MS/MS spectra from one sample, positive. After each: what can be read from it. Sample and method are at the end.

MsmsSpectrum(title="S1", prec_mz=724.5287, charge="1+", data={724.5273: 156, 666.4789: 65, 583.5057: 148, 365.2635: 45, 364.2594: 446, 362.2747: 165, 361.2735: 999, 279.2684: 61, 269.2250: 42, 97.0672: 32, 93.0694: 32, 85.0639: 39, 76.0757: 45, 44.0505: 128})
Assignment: Likely formula C41H74NO7P ([M+H]+, ion C41H75NO7P+). tR 6.1 min.
Peak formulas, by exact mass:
- 76.0757 = C3H10NO+
- 269.2250 = C20H29+
- 279.2684 = C19H35O+
- 361.2735 = C23H37O3+
- 364.2594 = C18H39NO4P+
- 583.5057 = C39H67O3+ loss of C2H8NO4P
- 724.5273 = precursor

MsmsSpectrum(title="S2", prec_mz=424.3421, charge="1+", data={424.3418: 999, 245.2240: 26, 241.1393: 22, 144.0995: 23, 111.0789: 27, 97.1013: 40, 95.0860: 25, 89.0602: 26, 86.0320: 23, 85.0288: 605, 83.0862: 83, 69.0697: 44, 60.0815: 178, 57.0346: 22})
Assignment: acylcarnitine; CAR 18:2; C25H45NO4; [M+H]+. The chain is known only by its carbons and double bonds. tR 3.5 min.
Peak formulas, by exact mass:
- 60.0815 = C3H10N+
- 69.0697 = C5H9+
- 83.0862 = C6H11+
- 85.0288 = C4H5O2+
- 95.0860 = C7H11+
- 97.1013 = C7H13+
- 424.3418 = precursor

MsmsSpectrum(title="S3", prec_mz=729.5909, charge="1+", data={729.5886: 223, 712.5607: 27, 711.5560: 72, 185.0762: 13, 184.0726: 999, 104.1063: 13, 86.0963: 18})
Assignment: sphingomyelin; SM 36:2;O2; C41H81N2O6P; [M+H]+. Only the total of carbons and double bonds is known. tR 3.1 min.
Peak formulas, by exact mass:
- 184.0726 = C5H15NO4P+
- 729.5886 = precursor

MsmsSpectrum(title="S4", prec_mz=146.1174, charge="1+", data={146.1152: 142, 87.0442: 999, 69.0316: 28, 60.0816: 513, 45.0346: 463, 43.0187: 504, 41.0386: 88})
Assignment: Deoxycarnitine, C7H16NO2, [M]+, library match (level 2). SMILES C[N+](C)(C)CCCC(=O)O No standard was run, so an isomer is possible. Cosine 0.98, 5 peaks. tR 15.4 min.
Peak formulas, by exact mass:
- 41.0386 = C3H5+ loss of C4H11NO2
- 43.0187 = C2H3O+ loss of C5H13NO
- 60.0816 = C3H10N+ protonated trimethylamine
- 87.0442 = C4H7O2+ (piece *CCCC(=O)O)

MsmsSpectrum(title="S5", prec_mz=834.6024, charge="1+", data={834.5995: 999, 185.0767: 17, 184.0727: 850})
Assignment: Lipid PC 40:6 (C48H84NO8P, [M+H]+); chains and positions are not fixed. tR 4.2 min.
Peak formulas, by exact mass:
- 184.0727 = C5H15NO4P+
- 834.5995 = precursor

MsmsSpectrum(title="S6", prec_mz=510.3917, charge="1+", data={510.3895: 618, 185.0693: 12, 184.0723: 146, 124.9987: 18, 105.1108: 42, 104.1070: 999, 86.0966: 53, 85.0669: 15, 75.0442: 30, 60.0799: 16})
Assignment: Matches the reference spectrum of LPC O-18:0: C26H56NO6P, ion [M+H]+. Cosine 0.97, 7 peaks. tR 13.0 min.
Peak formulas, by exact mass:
- 60.0799 = C3H10N+
- 75.0442 = C3H7O2+
- 86.0966 = C5H12N+
- 104.1070 = C5H14NO+
- 184.0723 = C5H15NO4P+
- 510.3895 = precursor

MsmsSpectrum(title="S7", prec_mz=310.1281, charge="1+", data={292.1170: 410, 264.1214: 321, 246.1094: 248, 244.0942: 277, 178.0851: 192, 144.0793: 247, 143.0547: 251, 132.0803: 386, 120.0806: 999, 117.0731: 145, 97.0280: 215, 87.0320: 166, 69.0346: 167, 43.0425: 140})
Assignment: Ion formula C15H20NO6+; adduct and structure open. tR 25.2 min.
Peak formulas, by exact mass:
- 97.0280 = C5H5O2+
- 120.0806 = C8H10N+ loss of C7H10O6
- 132.0803 = C9H10N+ loss of C6H10O6
- 178.0851 = C10H12NO2+ loss of C5H8O4
- 244.0942 = C11H16O6+•
- 264.1214 = C14H18NO4+ loss of CH2O2
- 292.1170 = C15H18NO5+ loss of H2O

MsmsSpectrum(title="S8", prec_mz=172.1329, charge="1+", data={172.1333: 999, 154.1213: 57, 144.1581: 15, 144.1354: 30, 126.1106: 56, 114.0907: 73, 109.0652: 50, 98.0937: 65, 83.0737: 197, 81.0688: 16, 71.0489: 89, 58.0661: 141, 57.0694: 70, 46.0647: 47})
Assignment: Ion formula C9H18NO2+; adduct and structure open. tR 13.8 min.
Peak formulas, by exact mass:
- 46.0647 = C2H8N+ loss of C7H10O2
- 57.0694 = C4H9+ loss of C5H9NO2
- 71.0489 = C4H7O+ loss of C5H11NO
- 109.0652 = C7H9O+ loss of C2H9NO
- 114.0907 = C6H12NO+ loss of C3H6O
- 172.1333 = precursor

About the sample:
Organism: Homo sapiens
MS platform: 6545 Q-TOF LC/MS
Dose: 12 uL injection
Study: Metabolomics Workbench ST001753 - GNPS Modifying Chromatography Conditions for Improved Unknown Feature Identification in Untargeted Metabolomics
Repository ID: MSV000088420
